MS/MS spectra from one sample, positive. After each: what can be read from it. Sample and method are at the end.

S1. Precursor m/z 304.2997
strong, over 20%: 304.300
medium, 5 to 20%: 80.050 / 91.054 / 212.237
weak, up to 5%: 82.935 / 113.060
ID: Ion formula C21H38N+; adduct and structure open. Likely class: Benzene and substituted derivatives. Estimated probability 1.00. Elutes at 445 s.
Peak formulas, by exact mass: 80.050 = C5H6N+; 91.054 = C7H7+; 212.237 = C14H30N+ (loss of C7H8); 304.300 = C21H38N+ (precursor)

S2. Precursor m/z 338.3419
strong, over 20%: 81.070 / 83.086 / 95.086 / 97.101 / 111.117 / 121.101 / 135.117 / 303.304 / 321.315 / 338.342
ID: Ion formula C22H44NO+; adduct and structure open. Likely class: Fatty Acyls. Estimated probability 1.00. Elutes at 347 s.
Peak formulas, by exact mass: 81.070 = C6H9+; 83.086 = C6H11+; 95.086 = C7H11+; 97.101 = C7H13+; 111.117 = C8H15+; 121.101 = C9H13+; 135.117 = C10H15+; 303.304 = C22H39+ (loss of H2O + NH3); 321.315 = C22H41O+ (loss of NH3); 338.342 = C22H44NO+ (precursor)

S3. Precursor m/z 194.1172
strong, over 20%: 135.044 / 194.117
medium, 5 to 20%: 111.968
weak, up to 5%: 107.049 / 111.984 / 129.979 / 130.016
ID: Ion formula C11H16NO2+; adduct and structure open. Estimated probability 1.00. Elutes at 464 s.
Peak formulas, by exact mass: 107.049 = C7H7O+ (loss of C4H9NO); 135.044 = C8H7O2+ (loss of C3H9N); 194.117 = C11H16NO2+ (precursor)
Candidates for C11H16NO2 [M]+, with the chance of each: (4-carboxyphenyl)methyl-trimethylazanium, C[N+](C)(C)Cc1ccc(C(=O)O)cc1, p=0.37; none of these, p=0.63

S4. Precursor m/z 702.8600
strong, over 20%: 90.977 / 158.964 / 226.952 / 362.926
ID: Not annotated. Elutes at 426 s.

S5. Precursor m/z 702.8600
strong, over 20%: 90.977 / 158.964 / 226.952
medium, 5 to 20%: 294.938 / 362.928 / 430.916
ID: Unassigned. Elutes at 452 s.

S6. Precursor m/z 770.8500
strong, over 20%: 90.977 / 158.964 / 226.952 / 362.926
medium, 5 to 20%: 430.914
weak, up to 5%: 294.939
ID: No annotation. Elutes at 427 s.

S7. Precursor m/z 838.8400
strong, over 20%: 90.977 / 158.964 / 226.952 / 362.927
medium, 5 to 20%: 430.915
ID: No confident match or formula. Elutes at 439 s.

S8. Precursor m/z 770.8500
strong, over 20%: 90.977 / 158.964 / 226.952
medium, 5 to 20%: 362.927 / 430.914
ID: No annotation. Elutes at 448 s.

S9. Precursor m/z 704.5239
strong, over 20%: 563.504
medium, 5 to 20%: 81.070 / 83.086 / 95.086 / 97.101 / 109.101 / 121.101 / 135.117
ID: PE 33:1, C38H74NO8P, [M+H]+; phosphatidylethanolamine by its class-specific fragments. Elutes at 340 s.
Peak formulas, by exact mass: 81.070 = C6H9+; 83.086 = C6H11+; 95.086 = C7H11+; 97.101 = C7H13+; 109.101 = C8H13+; 121.101 = C9H13+; 135.117 = C10H15+; 563.504 = C36H67O4+

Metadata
Organism or sample type: Pseudomonas sp. 1606
MS platform: Q Exactive
Preparation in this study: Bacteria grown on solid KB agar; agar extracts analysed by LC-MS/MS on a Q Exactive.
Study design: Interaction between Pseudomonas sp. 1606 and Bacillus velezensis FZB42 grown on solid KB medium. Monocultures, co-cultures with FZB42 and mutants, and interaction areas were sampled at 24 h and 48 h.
Time: 48 h
Study: Pseud Bac interaction
Tags: Bacterial interactions
